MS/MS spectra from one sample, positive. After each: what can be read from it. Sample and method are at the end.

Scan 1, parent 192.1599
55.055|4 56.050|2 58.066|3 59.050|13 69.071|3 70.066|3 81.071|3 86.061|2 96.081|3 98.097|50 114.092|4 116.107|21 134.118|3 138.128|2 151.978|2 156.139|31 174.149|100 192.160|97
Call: C9H21NO3, seen as [M+H]+. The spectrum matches Triisopropanolamine, CC(O)CN(CC(C)O)CC(C)O (MSI level 2). Eluted at 75 s.
Peak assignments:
59.050: C3H7O+ (C6H15NO2 lost)
81.071: C6H9+ (C3H13NO3 lost)
96.081: C6H10N+ (C3H12O3 lost)
98.097: C6H12N+ (C3H10O3 lost)
114.092: C6H12NO+ (C3H10O2 lost)
116.107: C6H14NO+ (C3H8O2 lost)
138.128: C9H16N+ (3 H2O lost)
156.139: C9H18NO+ (2 H2O lost)
174.149: C9H20NO2+ (H2O lost)
192.160: C9H22NO3+ (precursor)

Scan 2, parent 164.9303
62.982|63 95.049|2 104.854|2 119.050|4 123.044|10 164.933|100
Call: Unassigned. Eluted at 59 s.

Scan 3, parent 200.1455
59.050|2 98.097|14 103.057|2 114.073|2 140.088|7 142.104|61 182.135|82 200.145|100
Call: [M+H]+, C9H18BNO3, CC1CN2CC(C)OB(O1)OC(C)C2, Triisopropanolamine borate [level 2]. Eluted at 87 s.

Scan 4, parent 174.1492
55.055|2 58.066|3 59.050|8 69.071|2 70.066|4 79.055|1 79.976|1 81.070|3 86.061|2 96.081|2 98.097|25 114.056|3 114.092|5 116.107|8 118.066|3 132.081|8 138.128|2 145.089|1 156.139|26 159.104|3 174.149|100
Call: Composition C9H20NO2+; not identified further. Eluted at 70 s.
Peak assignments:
55.055: C4H7+ (C5H13NO2 lost)
58.066: C3H8N+ (C6H12O2 lost)
59.050: C3H7O+ (C6H13NO lost)
69.071: C5H9+ (C4H11NO2 lost)
70.066: C4H8N+ (C5H12O2 lost)
79.055: C6H7+ (C3H13NO2 lost)
81.070: C6H9+ (C3H11NO2 lost)
86.061: C4H8NO+ (C5H12O lost)
96.081: C6H10N+ (C3H10O2 lost)
98.097: C6H12N+ (C3H8O2 lost)
114.092: C6H12NO+ (C3H8O lost)
116.107: C6H14NO+ (C3H6O lost)
138.128: C9H16N+ (2 H2O lost)
156.139: C9H18NO+ (H2O lost)
174.149: C9H20NO2+ (precursor)
Possible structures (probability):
0.30 Triisopropanolamine, CC(O)CN(CC(C)O)CC(C)O as [M+H-H2O]+
0.14 1-(2,6-dimethylmorpholin-4-yl)propan-2-ol, CC(O)CN1CC(C)OC(C)C1 as [M+H]+
0.56 none of these

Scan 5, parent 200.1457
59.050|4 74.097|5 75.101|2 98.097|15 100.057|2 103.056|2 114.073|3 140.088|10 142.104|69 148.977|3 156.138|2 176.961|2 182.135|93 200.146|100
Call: Putatively Triisopropanolamine borate (C9H18BNO3, [M+H]+): CC1CN2CC(C)OB(O1)OC(C)C2. Eluted at 76 s.

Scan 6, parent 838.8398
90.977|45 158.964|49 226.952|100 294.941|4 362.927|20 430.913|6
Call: No annotation. Eluted at 56 s.

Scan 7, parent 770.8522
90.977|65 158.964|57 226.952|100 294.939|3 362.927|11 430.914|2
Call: No confident match or formula. Eluted at 54 s.

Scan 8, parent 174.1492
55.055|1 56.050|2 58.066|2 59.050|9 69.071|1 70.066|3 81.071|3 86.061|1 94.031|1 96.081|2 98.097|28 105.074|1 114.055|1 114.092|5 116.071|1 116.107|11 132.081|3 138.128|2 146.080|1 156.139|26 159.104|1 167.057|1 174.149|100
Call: Composition C9H20NO2+; not identified further. Eluted at 64 s.
Peak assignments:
55.055: C4H7+ (C5H13NO2 lost)
56.050: C3H6N+ (C6H14O2 lost)
58.066: C3H8N+ (C6H12O2 lost)
59.050: C3H7O+ (C6H13NO lost)
69.071: C5H9+ (C4H11NO2 lost)
70.066: C4H8N+ (C5H12O2 lost)
81.071: C6H9+ (C3H11NO2 lost)
96.081: C6H10N+ (C3H10O2 lost)
98.097: C6H12N+ (C3H8O2 lost)
114.092: C6H12NO+ (C3H8O lost)
116.107: C6H14NO+ (C3H6O lost)
138.128: C9H16N+ (2 H2O lost)
156.139: C9H18NO+ (H2O lost)
174.149: C9H20NO2+ (precursor)
Possible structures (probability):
0.30 Triisopropanolamine, CC(O)CN(CC(C)O)CC(C)O as [M+H-H2O]+
0.14 1-(2,6-dimethylmorpholin-4-yl)propan-2-ol, CC(O)CN1CC(C)OC(C)C1 as [M+H]+
0.56 none of these

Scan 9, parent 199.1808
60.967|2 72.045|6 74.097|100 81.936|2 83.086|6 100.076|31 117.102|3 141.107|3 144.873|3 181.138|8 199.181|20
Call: Likely formula C11H22N2O ([M+H]+, ion C11H23N2O+). Class: Organic carbonic acids and derivatives. Eluted at 62 s.
Peak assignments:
72.045: C3H6NO+ (C8H17N lost)
74.097: C4H12N+ (C7H11NO lost)
83.086: C6H11+ (C5H12N2O lost)
100.076: C5H10NO+ (C6H13N lost)
199.181: C11H23N2O+ (precursor)
Possible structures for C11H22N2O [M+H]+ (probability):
0.20 3-cyclohexyl-1,1-diethylurea, CCN(CC)C(=O)NC1CCCCC1
0.80 none of these

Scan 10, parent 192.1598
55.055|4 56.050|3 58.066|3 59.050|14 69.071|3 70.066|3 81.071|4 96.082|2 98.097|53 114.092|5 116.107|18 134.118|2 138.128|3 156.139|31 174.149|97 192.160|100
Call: C9H21NO3, seen as [M+H]+. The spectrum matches Triisopropanolamine, CC(O)CN(CC(C)O)CC(C)O (MSI level 2). Eluted at 69 s.
Peak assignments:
59.050: C3H7O+ (C6H15NO2 lost)
81.071: C6H9+ (C3H13NO3 lost)
96.082: C6H10N+ (C3H12O3 lost)
98.097: C6H12N+ (C3H10O3 lost)
114.092: C6H12NO+ (C3H10O2 lost)
116.107: C6H14NO+ (C3H8O2 lost)
138.128: C9H16N+ (3 H2O lost)
156.139: C9H18NO+ (2 H2O lost)
174.149: C9H20NO2+ (H2O lost)
192.160: C9H22NO3+ (precursor)

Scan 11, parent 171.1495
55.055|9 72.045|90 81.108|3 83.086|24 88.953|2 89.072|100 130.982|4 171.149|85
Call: Likely formula C9H18N2O ([M+H]+, ion C9H19N2O+). Eluted at 82 s.
Peak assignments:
55.055: C4H7+ (C5H12N2O lost)
72.045: C3H6NO+ (C6H13N lost)
83.086: C6H11+ (C3H8N2O lost)
89.072: C3H9N2O+ (C6H10 lost)
171.149: C9H19N2O+ (precursor)
Possible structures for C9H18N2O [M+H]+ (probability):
0.28 3-Cyclohexyl-1,1-dimethylurea, CN(C)C(=O)NC1CCCCC1
0.72 none of these

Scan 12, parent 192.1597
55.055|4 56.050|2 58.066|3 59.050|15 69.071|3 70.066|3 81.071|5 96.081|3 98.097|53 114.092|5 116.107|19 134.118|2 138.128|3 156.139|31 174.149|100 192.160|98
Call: Level 2: Triisopropanolamine | C9H21NO3 | [M+H]+ | OC(C)CN(CC(C)O)CC(C)O Stereochemistry is not determined. Eluted at 64 s.
Peak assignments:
59.050: C3H7O+ (C6H15NO2 lost)
81.071: C6H9+ (C3H13NO3 lost)
96.081: C6H10N+ (C3H12O3 lost)
98.097: C6H12N+ (C3H10O3 lost)
114.092: C6H12NO+ (C3H10O2 lost)
116.107: C6H14NO+ (C3H8O2 lost)
138.128: C9H16N+ (3 H2O lost)
156.139: C9H18NO+ (2 H2O lost)
174.149: C9H20NO2+ (H2O lost)
192.160: C9H22NO3+ (precursor)

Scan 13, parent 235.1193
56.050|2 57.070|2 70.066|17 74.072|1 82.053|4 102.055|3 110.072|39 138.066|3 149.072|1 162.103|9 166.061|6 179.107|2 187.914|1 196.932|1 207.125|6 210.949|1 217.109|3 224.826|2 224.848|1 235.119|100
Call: Neutral formula C11H14N4O2 ([M+H]+); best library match Cyclo(his-pro), SMILES O=C1NC(Cc2cnc[nH]2)C(=O)N2CCCC12. Class: Organic acids and derivatives > Carboxylic acids and derivatives. Eluted at 71 s.
Peak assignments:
70.066: C4H8N+ (C7H7N3O2 lost)
110.072: C5H8N3+ (C6H7NO2 lost)
138.066: C6H8N3O+ (C5H7NO lost)
162.103: C9H12N3+ (C2H3NO2 lost)
166.061: C7H8N3O2+ (C4H7N lost)
207.125: C10H15N4O+ (CO lost)
217.109: C11H13N4O+ (H2O lost)
235.119: C11H15N4O2+ (precursor)

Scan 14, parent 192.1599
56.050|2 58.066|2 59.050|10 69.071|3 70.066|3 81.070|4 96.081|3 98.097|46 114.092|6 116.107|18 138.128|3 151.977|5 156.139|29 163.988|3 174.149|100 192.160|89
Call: C9H21NO3, seen as [M+H]+. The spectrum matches Triisopropanolamine, CC(O)CN(CC(C)O)CC(C)O (MSI level 2). Eluted at 80 s.
Peak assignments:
59.050: C3H7O+ (C6H15NO2 lost)
81.070: C6H9+ (C3H13NO3 lost)
96.081: C6H10N+ (C3H12O3 lost)
98.097: C6H12N+ (C3H10O3 lost)
114.092: C6H12NO+ (C3H10O2 lost)
116.107: C6H14NO+ (C3H8O2 lost)
138.128: C9H16N+ (3 H2O lost)
156.139: C9H18NO+ (2 H2O lost)
174.149: C9H20NO2+ (H2O lost)
192.160: C9H22NO3+ (precursor)

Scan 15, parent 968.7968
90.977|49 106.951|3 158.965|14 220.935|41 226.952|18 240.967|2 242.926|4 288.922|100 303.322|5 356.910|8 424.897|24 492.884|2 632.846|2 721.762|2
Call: No confident match or formula. Eluted at 55 s.

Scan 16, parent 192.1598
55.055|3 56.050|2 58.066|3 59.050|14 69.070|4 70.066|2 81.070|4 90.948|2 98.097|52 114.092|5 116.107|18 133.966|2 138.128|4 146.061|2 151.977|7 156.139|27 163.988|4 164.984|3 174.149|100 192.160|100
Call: Triisopropanolamine, C9H21NO3, [M+H]+, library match (level 2). SMILES CC(O)CN(CC(C)O)CC(C)O Isomers are not excluded. Eluted at 85 s.
Peak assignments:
59.050: C3H7O+ (C6H15NO2 lost)
81.070: C6H9+ (C3H13NO3 lost)
98.097: C6H12N+ (C3H10O3 lost)
114.092: C6H12NO+ (C3H10O2 lost)
116.107: C6H14NO+ (C3H8O2 lost)
138.128: C9H16N+ (3 H2O lost)
156.139: C9H18NO+ (2 H2O lost)
174.149: C9H20NO2+ (H2O lost)
192.160: C9H22NO3+ (precursor)

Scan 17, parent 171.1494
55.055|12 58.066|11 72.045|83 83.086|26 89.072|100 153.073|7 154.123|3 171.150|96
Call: Likely formula C9H18N2O ([M+H]+, ion C9H19N2O+). Eluted at 60 s.
Peak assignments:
55.055: C4H7+ (C5H12N2O lost)
58.066: C3H8N+ (C6H11NO lost)
72.045: C3H6NO+ (C6H13N lost)
83.086: C6H11+ (C3H8N2O lost)
89.072: C3H9N2O+ (C6H10 lost)
171.150: C9H19N2O+ (precursor)
Possible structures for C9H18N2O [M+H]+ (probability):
0.28 3-Cyclohexyl-1,1-dimethylurea, CN(C)C(=O)NC1CCCCC1
0.72 none of these

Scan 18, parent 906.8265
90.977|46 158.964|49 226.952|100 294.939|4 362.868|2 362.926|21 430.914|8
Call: Unassigned. Eluted at 55 s.

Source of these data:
MS platform: Q Exactive HF
Study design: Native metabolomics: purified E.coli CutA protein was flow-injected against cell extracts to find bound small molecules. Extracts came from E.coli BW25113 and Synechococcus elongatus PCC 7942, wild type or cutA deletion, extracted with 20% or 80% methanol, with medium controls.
Sample metadata: medium: BG11; run type: medium control; treatment: CutA protein flow injection; extract: 20% methanol
Title: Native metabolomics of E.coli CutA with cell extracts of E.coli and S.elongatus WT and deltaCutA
